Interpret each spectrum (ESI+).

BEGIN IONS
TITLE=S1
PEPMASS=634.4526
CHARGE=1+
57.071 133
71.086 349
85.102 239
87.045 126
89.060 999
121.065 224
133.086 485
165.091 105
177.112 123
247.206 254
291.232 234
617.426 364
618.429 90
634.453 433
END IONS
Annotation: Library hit: Nonoxynol-9; C33H60O10; [M+NH4]+; C(COCCOCCOCCOCCOCCOCCO)OCCOCCOc1ccc(CCCCCCCCC)cc1. Class: Benzenoids > Phenol ethers. Eluted at 3.2 min.
Fragment ions: m/z 57.071 C4H9+; m/z 71.086 C5H11+; m/z 85.102 C6H13+; m/z 87.045 C4H7O2+; m/z 89.060 C4H9O2+; m/z 121.065 C8H9O+; m/z 133.086 C6H13O3+; m/z 165.091 C10H13O2+; m/z 177.112 C8H17O4+; m/z 247.206 C17H27O+; m/z 291.232 C19H31O2+; m/z 617.426 C33H61O10+; m/z 634.453 C33H64NO10+ (precursor)

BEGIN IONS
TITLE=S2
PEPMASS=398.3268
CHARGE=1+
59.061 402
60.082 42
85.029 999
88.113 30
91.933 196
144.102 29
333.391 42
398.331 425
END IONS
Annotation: Ion formula C23H44NO4+; adduct and structure open. Likely class: Fatty Acyls. Estimated probability 1.00. Eluted at 3.2 min.
Fragment ions: m/z 60.082 C3H10N+; m/z 85.029 C4H5O2+; m/z 398.331 C23H44NO4+ (precursor)

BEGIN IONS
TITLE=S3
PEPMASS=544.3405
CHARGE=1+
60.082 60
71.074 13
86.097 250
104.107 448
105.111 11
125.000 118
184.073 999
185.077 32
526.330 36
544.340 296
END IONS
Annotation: Fragments are those of a lysophosphatidylcholine. Mass fits LPC 20:4, C28H50NO7P, as [M+H]+. Double-bond position and branching are not determined. Eluted at 3.3 min.
Fragment ions: m/z 60.082 C3H10N+; m/z 86.097 C5H12N+; m/z 104.107 C5H14NO+; m/z 125.000 C2H6O4P+; m/z 184.073 C5H15NO4P+; m/z 544.340 C28H51NO7P+ (precursor)

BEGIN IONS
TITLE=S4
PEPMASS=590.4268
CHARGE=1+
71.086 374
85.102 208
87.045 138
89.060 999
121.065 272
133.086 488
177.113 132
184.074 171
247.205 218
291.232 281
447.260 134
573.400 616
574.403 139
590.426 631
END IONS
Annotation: Ion formula C31H60NO9+; adduct and structure open. Estimated probability 0.90. Eluted at 3.3 min.
Fragment ions: m/z 71.086 C5H11+; m/z 85.102 C6H13+; m/z 87.045 C4H7O2+; m/z 121.065 C8H9O+; m/z 247.205 C17H27O+; m/z 291.232 C19H31O2+; m/z 447.260 C22H39O9+; m/z 573.400 C31H57O9+; m/z 590.426 C31H60NO9+ (precursor)

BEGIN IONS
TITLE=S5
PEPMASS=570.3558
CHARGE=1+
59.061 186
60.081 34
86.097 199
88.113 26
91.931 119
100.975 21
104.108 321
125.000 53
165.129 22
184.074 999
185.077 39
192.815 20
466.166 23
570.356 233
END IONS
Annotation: lysophosphatidylcholine; LPC 22:5; C30H52NO7P; [M+H]+. Double-bond position and branching are not determined. Eluted at 3.4 min.
Fragment ions: m/z 86.097 C5H12N+; m/z 104.108 C5H14NO+; m/z 125.000 C2H6O4P+; m/z 184.074 C5H15NO4P+; m/z 570.356 C30H53NO7P+ (precursor)

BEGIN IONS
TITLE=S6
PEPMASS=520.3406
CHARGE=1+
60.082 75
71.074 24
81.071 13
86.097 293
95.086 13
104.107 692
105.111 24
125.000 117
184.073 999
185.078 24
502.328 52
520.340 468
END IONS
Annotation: lysophosphatidylcholine; LPC 18:2; C26H50NO7P; [M+H]+. Double-bond position and branching are not determined. Eluted at 3.4 min.
Fragment ions: m/z 60.082 C3H10N+; m/z 86.097 C5H12N+; m/z 104.107 C5H14NO+; m/z 125.000 C2H6O4P+; m/z 184.073 C5H15NO4P+; m/z 502.328 C26H49NO6P+; m/z 520.340 C26H51NO7P+ (precursor)

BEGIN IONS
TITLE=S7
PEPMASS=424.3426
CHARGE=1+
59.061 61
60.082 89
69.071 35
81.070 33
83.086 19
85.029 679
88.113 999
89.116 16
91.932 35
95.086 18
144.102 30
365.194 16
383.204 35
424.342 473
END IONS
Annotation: Ion formula C25H46NO4+; adduct and structure open. Likely class: Fatty Acyls. Estimated probability 1.00. Eluted at 3.5 min.
Fragment ions: m/z 60.082 C3H10N+; m/z 85.029 C4H5O2+; m/z 88.113 C5H14N+; m/z 424.342 C25H46NO4+ (precursor)

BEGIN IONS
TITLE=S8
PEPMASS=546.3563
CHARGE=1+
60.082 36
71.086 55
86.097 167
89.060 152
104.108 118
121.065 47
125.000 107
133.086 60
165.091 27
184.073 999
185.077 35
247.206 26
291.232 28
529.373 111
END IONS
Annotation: lysophosphatidylcholine; LPC 20:3; C28H52NO7P; [M+H]+. The chain is known only by its carbons and double bonds. Eluted at 3.6 min.
Fragment ions: m/z 71.086 C5H11+; m/z 86.097 C5H12N+; m/z 104.108 C5H14NO+; m/z 121.065 C8H9O+; m/z 125.000 C2H6O4P+; m/z 184.073 C5H15NO4P+

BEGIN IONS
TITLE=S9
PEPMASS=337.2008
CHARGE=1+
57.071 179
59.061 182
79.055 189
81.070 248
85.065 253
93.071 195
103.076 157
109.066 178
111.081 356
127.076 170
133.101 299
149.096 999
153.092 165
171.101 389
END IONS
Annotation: C19H29O5+; most likely C19H28O5 as [M+H]+. No structure assigned. Estimated probability 0.90. Eluted at 3.8 min.
Fragment ions: m/z 57.071 C4H9+; m/z 79.055 C6H7+; m/z 81.070 C6H9+; m/z 85.065 C5H9O+; m/z 93.071 C7H9+; m/z 103.076 C5H11O2+; m/z 109.066 C7H9O+; m/z 111.081 C7H11O+; m/z 127.076 C7H11O2+; m/z 133.101 C10H13+; m/z 149.096 C10H13O+; m/z 153.092 C9H13O2+; m/z 171.101 C9H15O3+

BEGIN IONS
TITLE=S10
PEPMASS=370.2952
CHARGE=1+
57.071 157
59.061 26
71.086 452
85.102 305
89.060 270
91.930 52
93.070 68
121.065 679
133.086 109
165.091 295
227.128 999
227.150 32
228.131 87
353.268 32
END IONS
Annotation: C21H40NO4+; most likely C21H36O4 as [M+NH4]+. No structure assigned. Likely class: Phenol ethers. Estimated probability 0.98. Eluted at 3.8 min.
Ranked candidates for C21H36O4 [M+NH4]+: CCCCCCC(C)(C)c1ccc(OCCOCCOCCO)cc1: 0.30; something else: 0.70
Fragment ions: m/z 57.071 C4H9+; m/z 71.086 C5H11+; m/z 85.102 C6H13+; m/z 93.070 C7H9+; m/z 121.065 C8H9O+; m/z 165.091 C10H13O2+; m/z 227.128 C12H19O4+

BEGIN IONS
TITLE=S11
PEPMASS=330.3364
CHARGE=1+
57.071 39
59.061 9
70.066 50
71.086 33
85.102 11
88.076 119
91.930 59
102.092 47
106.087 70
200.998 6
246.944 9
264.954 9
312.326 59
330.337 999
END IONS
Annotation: Ion formula C20H44NO2+; adduct and structure open. Estimated probability 1.00. Eluted at 3.8 min.
Fragment ions: m/z 57.071 C4H9+; m/z 71.086 C5H11+; m/z 85.102 C6H13+; m/z 312.326 C20H42NO+; m/z 330.337 C20H44NO2+ (precursor)

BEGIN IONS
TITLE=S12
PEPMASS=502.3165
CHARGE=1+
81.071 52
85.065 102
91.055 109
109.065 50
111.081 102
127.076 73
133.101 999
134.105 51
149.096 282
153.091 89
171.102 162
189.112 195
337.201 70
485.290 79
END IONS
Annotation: [M+NH4]+ of C29H40O6; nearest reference CCCc1ccc(C2OC(C(O)CO)C3OC(c4ccc(CCC)cc4)OC(CCC)C3O2)cc1, or a close isomer. (Benzenoids / Benzene and substituted derivatives). Eluted at 3.9 min.
Fragment ions: m/z 85.065 C5H9O+; m/z 91.055 C7H7+; m/z 109.065 C7H9O+; m/z 133.101 C10H13+; m/z 149.096 C10H13O+; m/z 153.091 C9H13O2+; m/z 171.102 C9H15O3+; m/z 189.112 C9H17O4+; m/z 485.290 C29H41O6+

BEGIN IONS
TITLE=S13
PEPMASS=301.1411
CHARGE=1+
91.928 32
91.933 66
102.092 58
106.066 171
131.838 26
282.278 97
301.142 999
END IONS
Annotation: Unknown. Eluted at 3.9 min.

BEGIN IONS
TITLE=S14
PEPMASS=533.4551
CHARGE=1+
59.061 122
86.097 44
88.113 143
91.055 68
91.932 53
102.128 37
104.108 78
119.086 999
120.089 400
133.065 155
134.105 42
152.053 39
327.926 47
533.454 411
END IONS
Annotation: C32H62NaO4+; most likely C32H62O4 as [M+Na]+. No structure assigned. Likely class: Fatty Acyls. This ion alone may not settle the call. Estimated probability 0.92. Eluted at 3.9 min.
Fragment ions: m/z 91.055 C7H7+; m/z 119.086 C9H11+; m/z 133.065 C9H9O+; m/z 533.454 C32H62NaO4+ (precursor)

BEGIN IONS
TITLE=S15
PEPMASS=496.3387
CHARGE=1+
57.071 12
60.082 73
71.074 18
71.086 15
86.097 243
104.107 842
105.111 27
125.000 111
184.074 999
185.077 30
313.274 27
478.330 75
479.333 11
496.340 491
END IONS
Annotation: Lipid: LPC 16:0 (C24H50NO7P, [M+H]+). Eluted at 4.0 min.
Fragment ions: m/z 60.082 C3H10N+; m/z 86.097 C5H12N+; m/z 104.107 C5H14NO+; m/z 125.000 C2H6O4P+; m/z 184.074 C5H15NO4P+; m/z 478.330 C24H49NO6P+; m/z 496.340 C24H51NO7P+ (precursor)

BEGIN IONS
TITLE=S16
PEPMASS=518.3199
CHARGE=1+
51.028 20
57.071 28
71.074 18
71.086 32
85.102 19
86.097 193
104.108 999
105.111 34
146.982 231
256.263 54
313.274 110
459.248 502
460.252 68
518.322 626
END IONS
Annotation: C24H50NO7P, seen as [M+Na]+: LPC 16:0. The spectrum gives chain length, not branching or attachment site. Compound class: lysophosphatidylcholine. Eluted at 4.0 min.
Fragment ions: m/z 57.071 C4H9+; m/z 71.086 C5H11+; m/z 86.097 C5H12N+; m/z 104.108 C5H14NO+; m/z 146.982 C2H5NaO4P+; m/z 313.274 C19H37O3+; m/z 459.248 C21H41NaO7P+; m/z 518.322 C24H50NNaO7P+ (precursor)

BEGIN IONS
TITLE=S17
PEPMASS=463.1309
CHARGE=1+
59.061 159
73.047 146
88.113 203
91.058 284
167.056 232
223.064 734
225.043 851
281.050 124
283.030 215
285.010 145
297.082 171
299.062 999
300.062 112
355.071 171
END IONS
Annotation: Level 2: C23H25F3N2O5S | [M+H-2H2O]+ | CC1CN(c2ccc(OC(F)(F)F)cc2)CC(C)N1S(=O)(=O)c1cccc2c1CC(C(=O)O)C2 Stereochemistry is not determined. Eluted at 4.0 min.
Fragment ions: m/z 91.058 C4H11S+

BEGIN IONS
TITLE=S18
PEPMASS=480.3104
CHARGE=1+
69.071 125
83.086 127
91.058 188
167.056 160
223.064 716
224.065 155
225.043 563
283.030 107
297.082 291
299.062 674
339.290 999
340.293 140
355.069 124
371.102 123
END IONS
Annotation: LPE 18:1, C23H46NO7P, [M+H]+; lysophosphatidylethanolamine by its class-specific fragments. Double-bond position and branching are not determined. Eluted at 4.1 min.
Fragment ions: m/z 69.071 C5H9+; m/z 83.086 C6H11+; m/z 339.290 C21H39O3+

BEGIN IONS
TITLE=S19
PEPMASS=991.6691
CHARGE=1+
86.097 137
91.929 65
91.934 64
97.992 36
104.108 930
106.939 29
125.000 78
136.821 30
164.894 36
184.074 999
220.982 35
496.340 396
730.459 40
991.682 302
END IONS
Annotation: Ion formula C48H101N2O14P2+; adduct and structure open. Likely class: Glycerophospholipids. Estimated probability 0.98. Eluted at 4.1 min.
Fragment ions: m/z 86.097 C5H12N+; m/z 104.108 C5H14NO+; m/z 125.000 C2H6O4P+; m/z 184.074 C5H15NO4P+; m/z 991.682 C48H101N2O14P2+ (precursor)

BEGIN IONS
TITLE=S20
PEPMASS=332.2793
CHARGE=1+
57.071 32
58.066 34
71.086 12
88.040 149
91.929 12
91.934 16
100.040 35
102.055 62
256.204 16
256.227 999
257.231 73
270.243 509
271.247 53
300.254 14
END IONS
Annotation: C18H38NO4+; most likely C18H37NO4 as [M+H]+. No structure assigned. Likely class: Carboxylic acids and derivatives. Estimated probability 0.92. Eluted at 4.2 min.
Fragment ions: m/z 88.040 C3H6NO2+; m/z 102.055 C4H8NO2+; m/z 256.227 C15H30NO2+; m/z 270.243 C16H32NO2+

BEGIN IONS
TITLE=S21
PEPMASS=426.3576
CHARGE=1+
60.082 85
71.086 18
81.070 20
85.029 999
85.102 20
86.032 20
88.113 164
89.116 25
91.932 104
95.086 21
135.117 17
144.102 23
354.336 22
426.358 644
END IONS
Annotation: Level 3: C25H47NO4 | [M+H]+ | CAR 18:1 or isomer. Double-bond position and branching are not determined. (acylcarnitine). Eluted at 4.2 min.
Fragment ions: m/z 60.082 C3H10N+; m/z 71.086 C5H11+; m/z 81.070 C6H9+; m/z 85.029 C4H5O2+; m/z 95.086 C7H11+; m/z 144.102 C7H14NO2+; m/z 426.358 C25H48NO4+ (precursor)

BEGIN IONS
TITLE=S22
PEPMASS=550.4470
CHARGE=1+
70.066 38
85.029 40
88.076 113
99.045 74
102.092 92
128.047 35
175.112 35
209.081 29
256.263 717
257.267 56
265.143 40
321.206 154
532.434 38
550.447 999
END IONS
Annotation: Formula only (level 4): C33H59NO5, [M+H]+. Eluted at 4.3 min.
Fragment ions: m/z 70.066 C4H8N+; m/z 85.029 C4H5O2+; m/z 88.076 C4H10NO+; m/z 99.045 C5H7O2+; m/z 102.092 C5H12NO+; m/z 175.112 C12H15O+; m/z 209.081 C11H13O4+; m/z 256.263 C16H34NO+; m/z 265.143 C15H21O4+; m/z 321.206 C19H29O4+; m/z 532.434 C33H58NO4+; m/z 550.447 C33H60NO5+ (precursor)

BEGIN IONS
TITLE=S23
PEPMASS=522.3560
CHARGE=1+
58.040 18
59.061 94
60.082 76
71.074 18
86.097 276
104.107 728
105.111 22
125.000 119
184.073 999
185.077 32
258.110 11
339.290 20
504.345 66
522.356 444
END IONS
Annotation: Level 3: LPC 18:1 | C26H52NO7P | [M+H]+. Eluted at 4.3 min.
Fragment ions: m/z 60.082 C3H10N+; m/z 86.097 C5H12N+; m/z 104.107 C5H14NO+; m/z 125.000 C2H6O4P+; m/z 184.073 C5H15NO4P+; m/z 504.345 C26H51NO6P+; m/z 522.356 C26H53NO7P+ (precursor)

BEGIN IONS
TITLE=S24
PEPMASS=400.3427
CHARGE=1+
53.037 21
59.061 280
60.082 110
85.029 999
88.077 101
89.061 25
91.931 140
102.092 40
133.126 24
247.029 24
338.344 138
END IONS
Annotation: Ion formula C23H46NO4+; adduct and structure open. Likely class: Fatty Acyls. Estimated probability 1.00. Eluted at 4.3 min.
Fragment ions: m/z 60.082 C3H10N+; m/z 85.029 C4H5O2+; m/z 88.077 C4H10NO+; m/z 102.092 C5H12NO+; m/z 338.344 C22H44NO+

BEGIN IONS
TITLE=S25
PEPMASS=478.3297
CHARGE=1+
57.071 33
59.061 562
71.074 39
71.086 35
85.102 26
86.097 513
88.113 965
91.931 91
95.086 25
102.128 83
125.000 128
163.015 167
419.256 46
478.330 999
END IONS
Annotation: [M+H-H2O]+ of LPC 16:0, C24H50NO7P. Estimated probability 0.90. Eluted at 4.3 min.
Fragment ions: m/z 86.097 C5H12N+; m/z 88.113 C5H14N+; m/z 102.128 C6H16N+; m/z 125.000 C2H6O4P+; m/z 163.015 C5H8O4P+; m/z 419.256 C21H40O6P+; m/z 478.330 C24H49NO6P+ (precursor)

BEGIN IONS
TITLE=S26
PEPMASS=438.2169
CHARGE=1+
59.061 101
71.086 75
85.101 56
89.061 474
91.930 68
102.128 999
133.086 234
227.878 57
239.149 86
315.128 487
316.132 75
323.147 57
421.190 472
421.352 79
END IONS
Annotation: Ion formula C21H38Cl2NO4+; adduct and structure open. Likely class: Benzene and substituted derivatives. Estimated probability 0.91. Eluted at 4.4 min.
Fragment ions: m/z 71.086 C5H11+; m/z 85.101 C6H13+; m/z 421.190 C21H35Cl2O4+

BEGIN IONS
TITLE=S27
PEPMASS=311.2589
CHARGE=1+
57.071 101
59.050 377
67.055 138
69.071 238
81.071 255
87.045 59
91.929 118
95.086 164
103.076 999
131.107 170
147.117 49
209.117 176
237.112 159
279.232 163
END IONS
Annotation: Ion formula C19H35O3+; adduct and structure open. Estimated probability 0.99. Eluted at 4.6 min.
Fragment ions: m/z 57.071 C4H9+; m/z 59.050 C3H7O+; m/z 67.055 C5H7+; m/z 69.071 C5H9+; m/z 81.071 C6H9+; m/z 87.045 C4H7O2+; m/z 95.086 C7H11+; m/z 103.076 C5H11O2+; m/z 131.107 C7H15O2+; m/z 147.117 C11H15+; m/z 279.232 C18H31O2+

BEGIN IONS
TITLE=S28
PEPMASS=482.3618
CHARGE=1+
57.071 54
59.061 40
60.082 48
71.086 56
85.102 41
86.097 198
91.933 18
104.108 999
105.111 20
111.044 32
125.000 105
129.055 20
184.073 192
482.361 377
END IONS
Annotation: [M+H]+ of LPC O-16:0, C24H52NO6P; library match, given at the level the spectrum supports. The spectrum gives chain length, not branching or attachment site. (ether lysophosphatidylcholine). Eluted at 4.7 min.
Fragment ions: m/z 57.071 C4H9+; m/z 60.082 C3H10N+; m/z 71.086 C5H11+; m/z 85.102 C6H13+; m/z 86.097 C5H12N+; m/z 104.108 C5H14NO+; m/z 125.000 C2H6O4P+; m/z 184.073 C5H15NO4P+; m/z 482.361 C24H53NO6P+ (precursor)

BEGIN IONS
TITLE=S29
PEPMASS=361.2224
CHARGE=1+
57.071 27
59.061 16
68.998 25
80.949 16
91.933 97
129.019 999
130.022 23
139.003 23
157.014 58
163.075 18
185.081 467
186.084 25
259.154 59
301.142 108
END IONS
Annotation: Level 2: Tributyl citrate | C18H32O7 | [M+H]+ | CCCCOC(=O)CC(O)(CC(=O)OCCCC)C(=O)OCCCC. Compound class: Carboxylic acids and derivatives. Eluted at 4.7 min.
Fragment ions: m/z 57.071 C4H9+; m/z 68.998 C3HO2+; m/z 129.019 C5H5O4+; m/z 157.014 C6H5O5+; m/z 185.081 C9H13O4+

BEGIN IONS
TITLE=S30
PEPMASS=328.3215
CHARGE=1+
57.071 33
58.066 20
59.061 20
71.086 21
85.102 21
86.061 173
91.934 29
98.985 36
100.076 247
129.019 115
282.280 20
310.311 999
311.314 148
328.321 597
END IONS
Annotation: C20H42NO2+; most likely C20H41NO2 as [M+H]+. No structure assigned. Estimated probability 0.87. Eluted at 4.8 min.
Fragment ions: m/z 86.061 C4H8NO+; m/z 100.076 C5H10NO+; m/z 310.311 C20H40NO+; m/z 328.321 C20H42NO2+ (precursor)

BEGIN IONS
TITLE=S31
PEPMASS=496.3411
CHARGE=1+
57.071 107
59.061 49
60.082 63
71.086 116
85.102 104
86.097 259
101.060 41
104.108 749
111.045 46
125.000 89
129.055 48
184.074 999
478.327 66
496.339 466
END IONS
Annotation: Fragments are those of a lysophosphatidylcholine. Mass fits LPC 16:0, C24H50NO7P, as [M+H]+. Eluted at 4.8 min.
Fragment ions: m/z 57.071 C4H9+; m/z 60.082 C3H10N+; m/z 71.086 C5H11+; m/z 85.102 C6H13+; m/z 86.097 C5H12N+; m/z 101.060 C5H9O2+; m/z 104.108 C5H14NO+; m/z 111.045 C6H7O2+; m/z 125.000 C2H6O4P+; m/z 129.055 C6H9O3+; m/z 184.074 C5H15NO4P+; m/z 478.327 C24H49NO6P+; m/z 496.339 C24H51NO7P+ (precursor)

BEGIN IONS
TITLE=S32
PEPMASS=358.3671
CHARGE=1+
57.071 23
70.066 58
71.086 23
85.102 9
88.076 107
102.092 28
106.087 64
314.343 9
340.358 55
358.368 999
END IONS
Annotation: Ion formula C22H48NO2+; adduct and structure open. Estimated probability 1.00. Eluted at 5.1 min.
Fragment ions: m/z 57.071 C4H9+; m/z 71.086 C5H11+; m/z 85.102 C6H13+; m/z 314.343 C20H44NO+; m/z 340.358 C22H46NO+; m/z 358.368 C22H48NO2+ (precursor)

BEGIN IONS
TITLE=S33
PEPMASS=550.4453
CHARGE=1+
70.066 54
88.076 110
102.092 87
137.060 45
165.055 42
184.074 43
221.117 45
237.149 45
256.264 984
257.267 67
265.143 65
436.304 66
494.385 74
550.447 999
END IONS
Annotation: Formula only (level 4): C33H59NO5, [M+H]+. Eluted at 5.1 min.
Fragment ions: m/z 70.066 C4H8N+; m/z 88.076 C4H10NO+; m/z 102.092 C5H12NO+; m/z 137.060 C8H9O2+; m/z 165.055 C9H9O3+; m/z 221.117 C13H17O3+; m/z 237.149 C14H21O3+; m/z 256.264 C16H34NO+; m/z 265.143 C15H21O4+; m/z 436.304 C25H42NO5+; m/z 494.385 C29H52NO5+; m/z 550.447 C33H60NO5+ (precursor)

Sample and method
Organism or sample type: Homo sapiens
MS platform: Q-Exactive
Preparation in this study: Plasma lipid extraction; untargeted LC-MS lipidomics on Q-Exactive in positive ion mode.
Material: plasma
Method: positive mode LC-MS, Q-Exactive
Clinical group: early-stage lung cancer
Dataset: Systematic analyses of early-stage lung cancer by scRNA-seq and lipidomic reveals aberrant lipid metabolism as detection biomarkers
